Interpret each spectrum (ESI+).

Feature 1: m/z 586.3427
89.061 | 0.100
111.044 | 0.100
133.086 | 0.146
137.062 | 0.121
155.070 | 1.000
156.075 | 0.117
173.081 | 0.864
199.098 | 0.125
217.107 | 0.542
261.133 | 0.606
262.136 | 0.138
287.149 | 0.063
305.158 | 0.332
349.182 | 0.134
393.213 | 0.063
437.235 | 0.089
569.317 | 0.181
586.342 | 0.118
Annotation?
C26H52NO13+; most likely C26H48O13 as [M+NH4]+. No structure assigned. Confidence 0.90. It comes off at 254 s.
Peak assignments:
  586.342 precursor
  569.317 C26H49O13+
  437.235 C20H37O10+
  393.213 C18H33O9+
  305.158 C14H25O7+
  287.149 C14H23O6+
  261.133 C12H21O6+
  217.107 C10H17O5+
  199.098 C10H15O4+
  173.081 C8H13O4+
  155.070 C8H11O3+
  133.086 C6H13O3+
  111.044 C6H7O2+
  89.061 C4H9O2+

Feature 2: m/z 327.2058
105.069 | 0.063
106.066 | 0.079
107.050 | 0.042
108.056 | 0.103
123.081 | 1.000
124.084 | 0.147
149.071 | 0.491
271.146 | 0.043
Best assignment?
C20H27N2O2+; most likely C20H26N2O2 as [M+H]+. No structure assigned. Class: Benzene and substituted derivatives. Confidence 0.92. It comes off at 352 s.
Peak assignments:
  271.146 C16H19N2O2+
  149.071 C8H9N2O+
  123.081 C8H11O+
  107.050 C7H7O+
  106.066 C7H8N+
  105.069 C8H9+

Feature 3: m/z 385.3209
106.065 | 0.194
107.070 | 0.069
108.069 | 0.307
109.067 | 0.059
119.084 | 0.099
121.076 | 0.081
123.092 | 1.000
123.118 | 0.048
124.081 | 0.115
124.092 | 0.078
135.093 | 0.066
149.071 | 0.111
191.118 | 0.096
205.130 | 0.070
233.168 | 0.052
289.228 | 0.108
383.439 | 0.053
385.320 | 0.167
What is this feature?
C25H41N2O+; most likely C25H40N2O as [M+H]+. No structure assigned. Confidence 0.92. It comes off at 485 s.
Peak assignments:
  385.320 precursor
  289.228 C18H29N2O+
  233.168 C14H21N2O+
  191.118 C11H15N2O+
  149.071 C8H9N2O+
  135.093 C8H11N2+
  123.118 C9H15+
  123.092 C7H11N2+
  121.076 C7H9N2+
  119.084 C9H11+
  109.067 C7H9O+
  106.065 C7H8N+

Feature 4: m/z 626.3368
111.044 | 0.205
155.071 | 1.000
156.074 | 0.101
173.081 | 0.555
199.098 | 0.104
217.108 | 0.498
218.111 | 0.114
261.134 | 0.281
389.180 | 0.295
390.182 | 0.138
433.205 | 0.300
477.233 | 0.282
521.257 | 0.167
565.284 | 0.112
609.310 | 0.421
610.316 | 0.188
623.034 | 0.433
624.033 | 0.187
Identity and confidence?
C28H52NO14+; most likely C28H48O14 as [M+NH4]+. No structure assigned. Class: Carboxylic acids and derivatives. Confidence 0.90. It comes off at 291 s.
Peak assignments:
  609.310 C28H49O14+
  565.284 C26H45O13+
  521.257 C24H41O12+
  477.233 C22H37O11+
  433.205 C20H33O10+
  389.180 C18H29O9+
  261.134 C12H21O6+
  217.108 C10H17O5+
  199.098 C10H15O4+
  173.081 C8H13O4+
  155.071 C8H11O3+
  111.044 C6H7O2+

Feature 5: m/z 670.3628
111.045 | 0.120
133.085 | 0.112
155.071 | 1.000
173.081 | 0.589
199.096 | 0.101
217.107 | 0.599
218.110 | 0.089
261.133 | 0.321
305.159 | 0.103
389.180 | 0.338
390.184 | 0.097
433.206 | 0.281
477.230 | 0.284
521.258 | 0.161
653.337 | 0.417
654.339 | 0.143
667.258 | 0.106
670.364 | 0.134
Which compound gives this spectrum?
C30H56NO15+; most likely C30H52O15 as [M+NH4]+. No structure assigned. Class: Carboxylic acids and derivatives. Confidence 0.91. It comes off at 293 s.
Peak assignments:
  670.364 precursor
  653.337 C30H53O15+
  521.258 C24H41O12+
  477.230 C22H37O11+
  433.206 C20H33O10+
  389.180 C18H29O9+
  305.159 C14H25O7+
  261.133 C12H21O6+
  217.107 C10H17O5+
  199.096 C10H15O4+
  173.081 C8H13O4+
  155.071 C8H11O3+
  133.085 C6H13O3+
  111.045 C6H7O2+

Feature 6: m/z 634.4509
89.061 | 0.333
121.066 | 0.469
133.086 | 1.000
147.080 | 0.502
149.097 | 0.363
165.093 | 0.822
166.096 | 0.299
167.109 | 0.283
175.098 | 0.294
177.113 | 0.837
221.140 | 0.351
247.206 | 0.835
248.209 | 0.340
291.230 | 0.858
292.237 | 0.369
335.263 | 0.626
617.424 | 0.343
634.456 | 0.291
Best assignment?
Ion formula C33H64NO10+; adduct and structure open. Class: Phenol ethers. Confidence 1.00. It comes off at 430 s.
Peak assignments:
  634.456 precursor
  617.424 C33H61O10+
  291.230 C19H31O2+
  247.206 C17H27O+
  221.140 C10H21O5+
  177.113 C8H17O4+
  175.098 C8H15O4+
  167.109 C10H15O2+
  165.093 C10H13O2+
  149.097 C10H13O+
  147.080 C10H11O+
  133.086 C6H13O3+
  121.066 C8H9O+
  89.061 C4H9O2+

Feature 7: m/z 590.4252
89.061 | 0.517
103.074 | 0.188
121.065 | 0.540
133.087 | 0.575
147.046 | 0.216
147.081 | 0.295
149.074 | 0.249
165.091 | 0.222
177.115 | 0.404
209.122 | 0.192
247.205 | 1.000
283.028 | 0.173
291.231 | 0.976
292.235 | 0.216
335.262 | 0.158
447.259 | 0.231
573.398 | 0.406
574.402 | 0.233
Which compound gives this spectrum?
Ion formula C31H60NO9+; adduct and structure open. Class: Benzene and substituted derivatives. Confidence 1.00. It comes off at 431 s.
Peak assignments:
  574.402 C30H56NO9+
  573.398 C31H57O9+
  447.259 C22H39O9+
  291.231 C19H31O2+
  247.205 C17H27O+
  165.091 C10H13O2+
  147.081 C10H11O+
  147.046 C9H7O2+
  121.065 C8H9O+
  103.074 C5H11O2+

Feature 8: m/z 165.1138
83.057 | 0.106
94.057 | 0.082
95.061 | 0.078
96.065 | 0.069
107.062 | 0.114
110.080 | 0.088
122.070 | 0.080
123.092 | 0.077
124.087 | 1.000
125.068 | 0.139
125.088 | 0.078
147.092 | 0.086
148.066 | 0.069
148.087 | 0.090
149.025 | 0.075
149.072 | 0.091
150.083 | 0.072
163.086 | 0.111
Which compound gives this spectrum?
Ion formula C8H13N4+; adduct and structure open. Confidence 0.94. It comes off at 543 s.
Peak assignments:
  148.087 C8H10N3+
  124.087 C6H10N3+
  123.092 C7H11N2+
  122.070 C6H8N3+
  107.062 C6H7N2+
  95.061 C5H7N2+

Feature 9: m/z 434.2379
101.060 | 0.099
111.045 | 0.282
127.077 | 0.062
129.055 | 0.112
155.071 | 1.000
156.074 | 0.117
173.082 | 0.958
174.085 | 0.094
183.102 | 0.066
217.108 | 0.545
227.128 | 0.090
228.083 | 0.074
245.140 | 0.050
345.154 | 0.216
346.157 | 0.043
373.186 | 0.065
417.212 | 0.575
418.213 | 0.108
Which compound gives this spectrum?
C20H36NO9+; most likely C20H32O9 as [M+NH4]+. No structure assigned. Confidence 0.98. It comes off at 312 s.
Peak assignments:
  417.212 C20H33O9+
  373.186 C18H29O8+
  345.154 C16H25O8+
  245.140 C12H21O5+
  228.083 C17H10N+
  227.128 C12H19O4+
  217.108 C10H17O5+
  183.102 C10H15O3+
  173.082 C8H13O4+
  155.071 C8H11O3+
  129.055 C6H9O3+
  127.077 C7H11O2+
  111.045 C6H7O2+
  101.060 C5H9O2+
Structure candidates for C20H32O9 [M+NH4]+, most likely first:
  O=C1CCCCC(=O)OCCOCCOC(=O)CCCCC(=O)OCCCCO1 (in silico), p=15%
  none of these, p=85%

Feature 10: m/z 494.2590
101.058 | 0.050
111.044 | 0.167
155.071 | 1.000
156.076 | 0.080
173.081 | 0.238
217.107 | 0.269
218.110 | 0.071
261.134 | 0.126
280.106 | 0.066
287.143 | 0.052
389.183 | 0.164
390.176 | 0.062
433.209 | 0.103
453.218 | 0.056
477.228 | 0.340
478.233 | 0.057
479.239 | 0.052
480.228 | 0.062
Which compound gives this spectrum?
C22H40NO11+; most likely C22H36O11 as [M+NH4]+. No structure assigned. Class: Carboxylic acids and derivatives. Confidence 0.94. It comes off at 287 s.
Peak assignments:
  477.228 C22H37O11+
  433.209 C20H33O10+
  390.176 C17H28NO9+
  389.183 C18H29O9+
  280.106 C10H18NO8+
  261.134 C12H21O6+
  217.107 C10H17O5+
  173.081 C8H13O4+
  155.071 C8H11O3+
  111.044 C6H7O2+

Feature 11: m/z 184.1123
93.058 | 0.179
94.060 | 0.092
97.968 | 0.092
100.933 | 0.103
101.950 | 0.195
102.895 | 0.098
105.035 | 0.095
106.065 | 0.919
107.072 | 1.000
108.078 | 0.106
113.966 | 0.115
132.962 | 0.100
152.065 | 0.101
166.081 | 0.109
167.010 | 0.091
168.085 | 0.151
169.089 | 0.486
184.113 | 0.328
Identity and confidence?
C13H14N+; most likely C13H13N as [M+H]+. No structure assigned. Confidence 0.98. It comes off at 390 s.
Peak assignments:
  184.113 precursor
  106.065 C7H8N+
Structure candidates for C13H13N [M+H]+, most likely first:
  3-Methyl-N-phenylaniline, Cc1cccc(Nc2ccccc2)c1, p=21%
  2-methyl-N-phenylaniline, Cc1ccccc1Nc1ccccc1, p=5%
  7-benzyl-4H-azepine, C1=CN=C(Cc2ccccc2)C=CC1, p=4%
  4-methyl-N-phenylaniline, Cc1ccc(Nc2ccccc2)cc1, p=3%
  none of these, p=67%

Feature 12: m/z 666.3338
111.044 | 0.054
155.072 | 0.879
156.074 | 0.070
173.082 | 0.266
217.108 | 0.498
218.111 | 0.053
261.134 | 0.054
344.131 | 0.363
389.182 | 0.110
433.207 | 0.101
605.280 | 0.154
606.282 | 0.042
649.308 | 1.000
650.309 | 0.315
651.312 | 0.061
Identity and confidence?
Ion formula C30H52NO15+; adduct and structure open. Class: Carboxylic acids and derivatives. Confidence 0.96. It comes off at 327 s.
Peak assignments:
  649.308 C30H49O15+
  605.280 C28H45O14+
  433.207 C20H33O10+
  389.182 C18H29O9+
  261.134 C12H21O6+
  217.108 C10H17O5+
  173.082 C8H13O4+
  155.072 C8H11O3+
  111.044 C6H7O2+

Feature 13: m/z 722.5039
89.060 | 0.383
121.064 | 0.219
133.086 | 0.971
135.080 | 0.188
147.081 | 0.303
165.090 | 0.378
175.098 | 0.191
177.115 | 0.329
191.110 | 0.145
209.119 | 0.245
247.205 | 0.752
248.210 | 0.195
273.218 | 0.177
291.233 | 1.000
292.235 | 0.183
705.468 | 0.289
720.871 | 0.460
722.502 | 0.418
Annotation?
Ion formula C37H72NO12+; adduct and structure open. Confidence 0.97. It comes off at 426 s.
Peak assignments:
  722.502 precursor
  291.233 C19H31O2+
  247.205 C17H27O+
  209.119 C12H17O3+
  175.098 C8H15O4+
  165.090 C10H13O2+
  147.081 C10H11O+
  135.080 C9H11O+
  133.086 C6H13O3+
  121.064 C8H9O+
  89.060 C4H9O2+

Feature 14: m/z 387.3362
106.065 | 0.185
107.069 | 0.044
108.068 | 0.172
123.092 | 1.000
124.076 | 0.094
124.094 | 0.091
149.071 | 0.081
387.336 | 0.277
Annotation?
C25H43N2O+; most likely C25H42N2O as [M+H]+. No structure assigned. Class: Benzene and substituted derivatives. Confidence 0.94. It comes off at 501 s.
Peak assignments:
  387.336 precursor
  149.071 C8H9N2O+
  124.076 C7H10NO+
  123.092 C7H11N2+
  106.065 C7H8N+

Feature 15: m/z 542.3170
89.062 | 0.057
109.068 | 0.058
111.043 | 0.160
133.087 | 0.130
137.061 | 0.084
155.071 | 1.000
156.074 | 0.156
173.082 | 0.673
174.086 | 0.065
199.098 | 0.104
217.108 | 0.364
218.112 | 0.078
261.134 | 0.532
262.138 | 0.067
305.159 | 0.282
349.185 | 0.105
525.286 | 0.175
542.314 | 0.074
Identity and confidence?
C24H48NO12+; most likely C24H44O12 as [M+NH4]+. No structure assigned. Class: Carboxylic acids and derivatives. Confidence 0.92. It comes off at 251 s.
Peak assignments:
  542.314 precursor
  525.286 C24H45O12+
  349.185 C16H29O8+
  305.159 C14H25O7+
  261.134 C12H21O6+
  217.108 C10H17O5+
  199.098 C10H15O4+
  173.082 C8H13O4+
  155.071 C8H11O3+
  137.061 C8H9O2+
  133.087 C6H13O3+
  111.043 C6H7O2+
  89.062 C4H9O2+

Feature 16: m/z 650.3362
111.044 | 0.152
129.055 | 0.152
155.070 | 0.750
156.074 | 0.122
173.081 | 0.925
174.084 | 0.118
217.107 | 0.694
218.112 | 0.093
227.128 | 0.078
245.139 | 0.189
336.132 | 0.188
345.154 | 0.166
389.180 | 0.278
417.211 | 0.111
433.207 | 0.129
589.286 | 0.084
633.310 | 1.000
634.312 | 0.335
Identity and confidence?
Ion formula C30H52NO14+; adduct and structure open. Class: Carboxylic acids and derivatives. Confidence 0.98. It comes off at 352 s.
Peak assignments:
  633.310 C30H49O14+
  589.286 C28H45O13+
  433.207 C20H33O10+
  417.211 C20H33O9+
  389.180 C18H29O9+
  345.154 C16H25O8+
  336.132 C13H22NO9+
  245.139 C12H21O5+
  227.128 C12H19O4+
  217.107 C10H17O5+
  173.081 C8H13O4+
  155.070 C8H11O3+
  129.055 C6H9O3+
  111.044 C6H7O2+

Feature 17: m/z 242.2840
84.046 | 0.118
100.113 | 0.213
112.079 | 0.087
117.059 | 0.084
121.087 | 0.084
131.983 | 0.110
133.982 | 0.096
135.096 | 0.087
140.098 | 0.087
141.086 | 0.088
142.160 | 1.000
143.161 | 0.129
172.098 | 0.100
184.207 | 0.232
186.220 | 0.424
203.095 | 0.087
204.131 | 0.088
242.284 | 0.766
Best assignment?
Ion formula C16H36N+; adduct and structure open. Class: Organonitrogen compounds. Confidence 0.99. It comes off at 653 s.
Peak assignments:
  242.284 precursor
  186.220 C12H28N+
  184.207 C12H26N+
  142.160 C9H20N+
  100.113 C6H14N+

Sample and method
Acquired on: maXis
Method: C18 reversed phase, positive mode, LC-MS/MS, maXis Impact
Run type: blank
Title: Swab background analysis of catchall buccal swabs
Tags: Swab background
Accession: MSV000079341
